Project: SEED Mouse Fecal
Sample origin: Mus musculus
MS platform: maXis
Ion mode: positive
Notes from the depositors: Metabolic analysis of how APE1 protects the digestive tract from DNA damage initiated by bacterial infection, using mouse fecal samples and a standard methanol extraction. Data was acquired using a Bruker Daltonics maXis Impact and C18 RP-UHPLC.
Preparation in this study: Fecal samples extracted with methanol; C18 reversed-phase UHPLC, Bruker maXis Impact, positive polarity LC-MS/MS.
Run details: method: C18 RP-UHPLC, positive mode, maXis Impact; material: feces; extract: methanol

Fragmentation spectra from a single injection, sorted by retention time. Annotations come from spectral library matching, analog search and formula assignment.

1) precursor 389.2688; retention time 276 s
145.102   26 (C11H13+), 157.102   23, 159.116   33 (C12H15+), 252.187   23 (C19H24+•), 253.195   21 (C19H25+), 259.168   43 (C17H23O2+), 335.236   25 (C24H31O+ (loss of 3 H2O)), 353.248   98 (C24H33O2+ (loss of 2 H2O)), 354.251   21, 371.258   100 (C24H35O3+ (loss of H2O))
Result: Composition C24H37O4+; not identified further. Class: Steroids and steroid derivatives.

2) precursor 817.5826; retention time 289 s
207.137   2, 247.170   5 (C16H23O2+), 259.169   2, 261.185   6 (C17H25O2+), 337.253   3, 355.263   32 (C24H35O2+), 356.267   8, 373.274   100 (C24H37O3+), 374.277   27, 375.280   4
Result: Composition C48H81O10+; not identified further.
Ranked candidates for C24H40O5 [2M+H]+: 0.30 cholic acid, CC(CCC(=O)O)C1CCC2C3C(O)CC4CC(O)CCC4(C)C3CC(O)C12C; 0.04 1,3,12-Trihydroxycholan-24-oic acid, CC(CCC(=O)O)C1CCC2C3CCC4CC(O)CC(O)C4(C)C3CC(O)C12C; 0.04 3alpha,11beta,12beta-Trihydroxy-5beta-cholan-24-oic Acid, CC(CCC(=O)O)C1CCC2C3CCC4CC(O)CCC4(C)C3C(O)C(O)C12C; 0.03 6a,12a-Dihydroxylithocholic acid, CC(CCC(=O)O)C1CCC2C3CC(O)C4CC(O)CCC4(C)C3CC(O)C12C; 0.03 3a,4b,12a-Trihydroxy-5b-cholanoic acid, CC(CCC(=O)O)C1CCC2C3CCC4C(O)C(O)CCC4(C)C3CC(O)C12C; 0.56 other

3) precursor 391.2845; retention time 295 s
133.101   22 (C10H13+), 135.117   23 (C10H15+), 145.101   19 (C11H13+), 147.117   32 (C11H15+), 159.117   58 (C12H15+), 161.132   36 (C12H17+), 173.133   25 (C13H17+), 213.164   19 (C16H21+), 355.264   100 (C24H35O2+ (loss of 2 H2O)), 356.267   24
Result: C24H39O4+; most likely C24H38O4 as [M+H]+. No structure assigned.
Ranked candidates: 0.16 CC(CCC(=O)O)C1CCC2C3CC(=O)C4CC(O)CCC4(C)C3CCC12C as [M+H]+; 0.06 3beta,7beta-Dihydroxychol-5-en-24-oic Acid, CC(CCC(=O)O)C1CCC2C3C(O)C=C4CC(O)CCC4(C)C3CCC12C as [M+H]+; 0.04 Muricholic acid, CC(CCC(=O)O)C1CCC2C3C(O)C(O)C4CC(O)CCC4(C)C3CCC12C as [M+H-H2O]+; 0.04 12alpha-hydroxy-3-oxo-5beta-cholan-24-oate, CC(CCC(=O)O)C1CCC2C3CCC4CC(=O)CCC4(C)C3CC(O)C12C as [M+H]+; 0.70 other

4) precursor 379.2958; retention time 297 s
147.080   45 (C10H11O+), 151.075   28 (C9H11O2+), 163.075   39 (C10H11O2+), 175.075   38 (C11H11O2+), 175.112   26 (C12H15O+), 245.190   39 (C17H25O+), 255.175   23, 273.185   35, 344.258   100 (C22H34NO2+ (loss of H2O + NH3)), 361.285   90 (C22H37N2O2+ (loss of H2O))
Result: Ion formula probably C22H39N2O3+.

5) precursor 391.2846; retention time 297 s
133.101   24 (C10H13+), 135.116   26 (C10H15+), 145.101   21 (C11H13+), 147.117   35 (C11H15+), 159.117   56 (C12H15+), 161.132   32 (C12H17+), 173.132   26 (C13H17+), 337.253   48 (C24H33O+ (loss of 3 H2O)), 355.263   100 (C24H35O2+ (loss of 2 H2O)), 356.267   23
Result: C24H39O4+; most likely C24H38O4 as [M+H]+. No structure assigned.
Ranked candidates: 0.16 CC(CCC(=O)O)C1CCC2C3CC(=O)C4CC(O)CCC4(C)C3CCC12C as [M+H]+; 0.06 3beta,7beta-Dihydroxychol-5-en-24-oic Acid, CC(CCC(=O)O)C1CCC2C3C(O)C=C4CC(O)CCC4(C)C3CCC12C as [M+H]+; 0.04 Muricholic acid, CC(CCC(=O)O)C1CCC2C3C(O)C(O)C4CC(O)CCC4(C)C3CCC12C as [M+H-H2O]+; 0.04 12alpha-hydroxy-3-oxo-5beta-cholan-24-oate, CC(CCC(=O)O)C1CCC2C3CCC4CC(=O)CCC4(C)C3CC(O)C12C as [M+H]+; 0.70 other

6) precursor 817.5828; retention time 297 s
159.117   6 (C12H15+), 319.242   3, 337.253   16 (C24H33O+), 338.256   4, 355.263   100 (C24H35O2+), 356.267   27, 357.270   4, 373.274   62 (C24H37O3+), 374.277   17, 391.284   5 (C24H39O4+)
Result: Composition C48H81O10+; not identified further.
Ranked candidates for C24H40O5 [2M+H]+: 0.30 cholic acid, CC(CCC(=O)O)C1CCC2C3C(O)CC4CC(O)CCC4(C)C3CC(O)C12C; 0.70 other

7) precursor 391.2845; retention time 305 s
105.070   23 (C8H9+), 133.101   33 (C10H13+), 145.101   24 (C11H13+), 147.117   25 (C11H15+), 159.117   86 (C12H15+), 161.132   26 (C12H17+), 173.132   22 (C13H17+), 337.253   23 (C24H33O+ (loss of 3 H2O)), 355.263   100 (C24H35O2+ (loss of 2 H2O)), 356.267   23
Result: C24H39O4+; most likely C24H38O4 as [M+H]+. No structure assigned.
Ranked candidates: 0.16 CC(CCC(=O)O)C1CCC2C3CC(=O)C4CC(O)CCC4(C)C3CCC12C as [M+H]+; 0.06 3beta,7beta-Dihydroxychol-5-en-24-oic Acid, CC(CCC(=O)O)C1CCC2C3C(O)C=C4CC(O)CCC4(C)C3CCC12C as [M+H]+; 0.04 Muricholic acid, CC(CCC(=O)O)C1CCC2C3C(O)C(O)C4CC(O)CCC4(C)C3CCC12C as [M+H-H2O]+; 0.04 12alpha-hydroxy-3-oxo-5beta-cholan-24-oate, CC(CCC(=O)O)C1CCC2C3CCC4CC(=O)CCC4(C)C3CC(O)C12C as [M+H]+; 0.70 other

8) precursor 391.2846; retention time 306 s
133.101   33 (C10H13+), 145.101   28 (C11H13+), 147.117   36 (C11H15+), 159.117   65 (C12H15+), 161.132   29 (C12H17+), 173.132   25 (C13H17+), 199.148   22 (C15H19+), 337.253   42 (C24H33O+ (loss of 3 H2O)), 355.263   100 (C24H35O2+ (loss of 2 H2O)), 356.266   23
Result: C24H39O4+; most likely C24H38O4 as [M+H]+. No structure assigned.
Ranked candidates: 0.16 CC(CCC(=O)O)C1CCC2C3CC(=O)C4CC(O)CCC4(C)C3CCC12C as [M+H]+; 0.06 3beta,7beta-Dihydroxychol-5-en-24-oic Acid, CC(CCC(=O)O)C1CCC2C3C(O)C=C4CC(O)CCC4(C)C3CCC12C as [M+H]+; 0.04 Muricholic acid, CC(CCC(=O)O)C1CCC2C3C(O)C(O)C4CC(O)CCC4(C)C3CCC12C as [M+H-H2O]+; 0.04 12alpha-hydroxy-3-oxo-5beta-cholan-24-oate, CC(CCC(=O)O)C1CCC2C3CCC4CC(=O)CCC4(C)C3CC(O)C12C as [M+H]+; 0.70 other

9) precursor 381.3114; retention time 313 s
135.080   18 (C9H11O+), 151.075   46 (C9H11O2+), 163.076   51 (C10H11O2+), 247.205   19 (C17H27O+), 275.201   38, 292.227   34 (C18H30NO2+ (loss of C4H11NO)), 346.274   100 (C22H36NO2+ (loss of H2O + NH3)), 347.277   21, 363.300   89 (C22H39N2O2+ (loss of H2O)), 364.304   18
Result: Ion formula probably C22H41N2O3+.

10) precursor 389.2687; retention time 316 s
133.101   36 (C10H13+), 135.116   34 (C10H15+), 145.101   29 (C11H13+), 147.116   44 (C11H15+), 157.101   31 (C12H13+), 159.116   49 (C12H15+), 335.237   36 (C24H31O+ (loss of 3 H2O)), 353.247   74 (C24H33O2+ (loss of 2 H2O)), 371.257   45 (C24H35O3+ (loss of H2O)), 389.267   100 (C24H37O4+ (precursor))
Result: Composition C24H37O4+; not identified further.

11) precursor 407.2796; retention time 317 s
107.049   64 (C7H7O+), 121.101   48 (C9H13+), 135.116   33 (C10H15+), 147.117   40 (C11H15+), 157.101   42 (C12H13+), 159.116   39 (C12H15+), 179.034   64 (C9H7O4+), 193.049   41 (C10H9O4+), 335.239   55, 353.247   100 (C24H33O2+ (loss of 3 H2O))
Result: C24H39O5+; most likely C24H38O5 as [M+H]+. No structure assigned.
Ranked candidates for C24H38O5 [M+H]+: 0.07 CC(CCC(=O)O)C1CCC2C3C(=O)C(O)C4CC(O)CCC4(C)C3CCC12C; 0.05 CC(CCC(=O)O)C1CCC2C3C(=CC(O)C12C)C1(C)CCC(O)CC1CC3O; 0.88 other

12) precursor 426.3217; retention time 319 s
147.117   5 (C11H15+), 159.117   6 (C12H15+), 199.148   6 (C15H19+), 213.164   10 (C16H21+), 245.154   9, 247.170   5, 337.252   7 (C24H33O+ (loss of H11NO4)), 355.263   100 (C24H35O2+ (loss of H9NO3)), 356.267   29, 373.273   14 (C24H37O3+ (loss of 2 H2O + NH3))
Result: C24H40O5, [M+NH4]+: cholic acid or an isomer (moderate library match). CC(CCC(=O)O)C1CCC2C3C(O)CC4CC(O)CCC4(C)C3CC(O)C12C

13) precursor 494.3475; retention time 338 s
85.029   48 (C4H5O2+), 123.044   71 (C7H7O2+), 124.048   7, 144.102   8 (C7H14NO2+), 163.074   6 (C10H11O2+), 305.247   16 (C20H33O2+), 333.241   77 (C21H33O3+), 334.244   17, 435.273   13 (C25H39O6+ (loss of C3H9N)), 494.346   100 (C28H48NO6+ (precursor))
Result: [M+H]+ of CAR 21:4;O2, C28H47NO6 (rule-based lipid annotation).

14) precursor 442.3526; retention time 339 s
81.071   10, 85.029   100 (C4H5O2+), 95.086   17 (C7H11+), 109.102   8 (C8H13+), 121.101   7 (C9H13+), 123.040   6, 144.101   23 (C7H14NO2+), 147.117   7 (C11H15+), 149.096   8 (C10H13O+), 442.352   88 (C25H48NO5+ (precursor))
Result: Level 3: CAR 18:1;O | C25H47NO5 | [M+H]+.

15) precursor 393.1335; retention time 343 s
145.101   14 (C11H13+), 147.044   9 (C9H7O2+), 167.034   15 (C8H7O4+), 179.033   100 (C9H7O4+), 180.038   9, 213.163   8, 287.092   18 (C16H15O5+), 299.091   8 (C17H15O5+ (loss of C6H6O)), 309.259   29, 355.263   14
Result: C23H21O6+; most likely C23H20O6 as [M+H]+. No structure assigned. Class: Diarylheptanoids.
Ranked candidates for C23H20O6 [M+H]+: 0.26 COc1cc(O)c(Cc2ccccc2O)c(O)c1C(=O)C=Cc1ccc(O)cc1; 0.03 COc1cc(O)c(Cc2ccccc2O)c2c1C(=O)CC(c1ccc(O)cc1)O2 (in silico); 0.71 other

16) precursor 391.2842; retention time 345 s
145.101   64 (C11H13+), 149.132   23 (C11H17+), 199.148   27 (C15H19+), 201.164   19 (C15H21+), 213.164   18 (C16H21+), 215.179   22 (C16H23+), 309.257   100 (C23H33+ (loss of CH6O4)), 310.261   22, 337.252   21 (C24H33O+ (loss of 3 H2O)), 355.263   49 (C24H35O2+ (loss of 2 H2O))
Result: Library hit: 12-Ketolithocholic acid; C24H38O4; [M+H]+; O=C1CC2C(CCC3CC(O)CCC32C)C2CCC(C(C)CCC(=O)O)C12C.

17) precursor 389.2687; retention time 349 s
145.101   48 (C11H13+), 147.117   98 (C11H15+), 199.148   31 (C15H19+), 213.163   31 (C16H21+), 307.242   29 (C23H31+ (loss of CH6O4)), 325.252   100 (C23H33O+ (loss of CH2O2 + H2O)), 326.255   27, 335.238   22 (C24H31O+ (loss of 3 H2O)), 353.247   33 (C24H33O2+ (loss of 2 H2O)), 371.258   20 (C24H35O3+ (loss of H2O))
Result: Composition C24H37O4+; not identified further. Class: Steroids and steroid derivatives.

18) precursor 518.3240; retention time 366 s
86.097   6 (C5H12N+), 104.107   25 (C5H14NO+), 105.111   2, 125.000   6 (C2H6O4P+), 184.073   100 (C5H15NO4P+), 185.076   7, 258.110   2, 500.311   3, 501.315   2, 518.323   12 (C26H49NO7P+ (precursor))
Result: LPC 18:3, C26H48NO7P, [M+H]+; lysophosphatidylcholine by its class-specific fragments.

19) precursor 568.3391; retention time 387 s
104.107   37 (C5H14NO+), 123.042   12, 137.057   13, 181.083   10, 184.073   100 (C5H15NO4P+), 209.076   11, 295.146   11 (C16H24O3P+), 337.271   12, 507.245   13, 568.333   18 (C30H51NO7P+ (precursor))
Result: Lipid: LPC 22:6 (C30H50NO7P, [M+H]+).

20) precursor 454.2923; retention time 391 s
95.085   6 (C7H11+), 109.100   5 (C8H13+), 143.106   4 (C8H15O2+), 155.010   7 (C3H8O5P+), 185.132   5 (C14H17+), 187.148   5 (C14H19+), 282.279   18 (C18H36NO+), 313.273   100 (C19H37O3+), 314.276   22, 437.341   4
Result: Lipid: LPE 16:0 (C21H44NO7P, [M+H]+).

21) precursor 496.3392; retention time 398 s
86.097   6 (C5H12N+), 104.107   25 (C5H14NO+), 125.000   7 (C2H6O4P+), 166.063   2, 184.073   100 (C5H15NO4P+), 185.076   7, 258.110   2, 313.274   5 (C19H37O3+), 478.329   4, 496.339   13 (C24H51NO7P+ (precursor))
Result: Lipid: LPC 16:0 (C24H50NO7P, [M+H]+).

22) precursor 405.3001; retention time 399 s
145.101   47 (C11H13+), 149.132   19 (C11H17+), 199.148   21 (C15H19+), 213.163   22 (C16H21+), 215.179   27 (C16H23+), 309.257   100 (C23H33+ (loss of C2H8O4)), 310.261   25, 337.252   24 (C24H33O+ (loss of CH8O3)), 355.262   42 (C24H35O2+ (loss of CH6O2)), 369.277   21 (C25H37O2+ (loss of 2 H2O))
Result: Neutral formula C25H40O4 ([M+H]+); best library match methyl (3alpha)-3-hydroxy-12-oxocholan-24-oate, SMILES COC(=O)CCC(C)C1CCC2C3CCC4CC(O)CCC4(C)C3CC(=O)C12C.

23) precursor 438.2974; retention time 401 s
84.082   2 (C5H10N+), 98.984   2 (H4O4P+), 155.010   6 (C3H8O5P+), 266.284   100 (C18H36N+), 267.287   24, 284.294   24 (C18H38NO+), 285.296   6, 364.260   6 (C18H39NO4P+ (loss of C3H6O2)), 420.287   5 (C21H43NO5P+ (loss of H2O)), 438.296   7 (C21H45NO6P+ (precursor))
Result: C21H44NO6P, seen as [M+H]+: LPE O-16:1.

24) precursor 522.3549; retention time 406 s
86.097   4, 104.107   19 (C5H14NO+), 125.000   5 (C2H6O4P+), 184.073   100 (C5H15NO4P+), 185.076   6, 258.111   3, 339.290   3, 504.344   4 (C26H51NO6P+ (loss of H2O)), 505.345   1, 522.355   16 (C26H53NO7P+ (precursor))
Result: Level 3: LPC 18:1 | C26H52NO7P | [M+H]+.

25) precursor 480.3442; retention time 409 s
86.097   18 (C5H12N+), 104.107   80 (C5H14NO+), 105.110   7, 125.000   43 (C2H6O4P+), 166.062   11 (C5H13NO3P+), 181.025   33 (C5H10O5P+), 184.073   100 (C5H15NO4P+), 185.075   5, 240.099   25 (C8H19NO5P+), 480.344   80 (C24H51NO6P+ (precursor))
Result: C24H51NO6P+; most likely C24H50NO6P as [M+H]+. No structure assigned.

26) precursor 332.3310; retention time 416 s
91.054   49 (C7H7+), 92.057   5, 93.070   3, 95.083   6, 112.990   3, 240.268   100 (C16H34N+ (loss of C7H8)), 241.271   20, 277.142   4, 332.330   87 (C23H42N+ (precursor))
Result: Benzyl-dimethyl-tetradecylammonium, CCCCCCCCCCCCCC[N+](C)(C)Cc1ccccc1 or a close isomer (C23H42N, [M]+). Class: Benzene and substituted derivatives.
Ranked candidates for C23H42N [M]+: 0.97 Benzyl-dimethyl-tetradecylammonium, CCCCCCCCCCCCCC[N+](C)(C)Cc1ccccc1; 0.03 other

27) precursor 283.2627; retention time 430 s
81.070   54 (C6H9+), 83.085   79 (C6H11+), 93.070   96 (C7H9+), 95.086   77 (C7H11+), 97.065   70 (C6H9O+), 97.101   61 (C7H13+), 107.085   100 (C8H11+), 121.101   93 (C9H13+), 135.116   92 (C10H15+), 149.132   66 (C11H17+)
Result: Composition C18H35O2+; not identified further.

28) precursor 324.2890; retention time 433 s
62.061   21 (C2H8NO+), 67.055   34 (C5H7+), 81.070   74 (C6H9+), 93.070   28 (C7H9+), 95.085   100 (C7H11+), 107.085   24 (C8H11+), 109.101   39 (C8H13+), 133.101   26 (C10H13+), 186.221   22 (C12H28N+), 306.278   88 (C20H36NO+ (loss of H2O))
Result: Composition C20H38NO2+; not identified further.

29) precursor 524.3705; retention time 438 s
86.096   6 (C5H12N+), 104.106   23 (C5H14NO+), 123.043   4, 125.000   7 (C2H6O4P+), 159.102   3, 184.073   100 (C5H15NO4P+), 185.076   8, 341.305   4 (C21H41O3+), 506.358   4, 524.371   16 (C26H55NO7P+ (precursor))
Result: LPC 18:0, C26H54NO7P, [M+H]+; lysophosphatidylcholine by its class-specific fragments.

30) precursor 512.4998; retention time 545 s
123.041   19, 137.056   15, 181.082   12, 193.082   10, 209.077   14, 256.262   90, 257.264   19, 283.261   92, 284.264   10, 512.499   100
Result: Unknown.

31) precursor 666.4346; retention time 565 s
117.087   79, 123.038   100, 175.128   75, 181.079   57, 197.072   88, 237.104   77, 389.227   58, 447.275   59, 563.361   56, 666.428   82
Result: Unassigned.

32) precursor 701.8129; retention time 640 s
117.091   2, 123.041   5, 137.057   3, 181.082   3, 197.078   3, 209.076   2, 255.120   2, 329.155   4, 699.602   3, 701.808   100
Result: No confident match or formula.

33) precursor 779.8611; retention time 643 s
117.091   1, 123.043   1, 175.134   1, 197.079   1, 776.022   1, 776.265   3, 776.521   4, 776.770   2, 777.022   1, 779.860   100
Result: No confident match or formula.

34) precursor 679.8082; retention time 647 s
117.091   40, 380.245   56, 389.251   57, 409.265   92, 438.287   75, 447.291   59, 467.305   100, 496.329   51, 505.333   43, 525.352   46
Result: No confident match or formula.

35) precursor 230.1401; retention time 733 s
82.063   4, 83.060   5 (C4H7N2+), 107.061   31 (C6H7N2+), 118.967   5, 124.087   75 (C6H10N3+), 148.087   64 (C8H10N3+ (loss of C4H6N2)), 149.083   22 (C7H9N4+ (loss of C5H7N)), 172.087   12 (C10H10N3+ (loss of C2H6N2)), 189.113   17 (C10H13N4+ (loss of C2H3N)), 230.140   100 (C12H16N5+ (precursor))
Result: Composition C12H16N5+; not identified further.
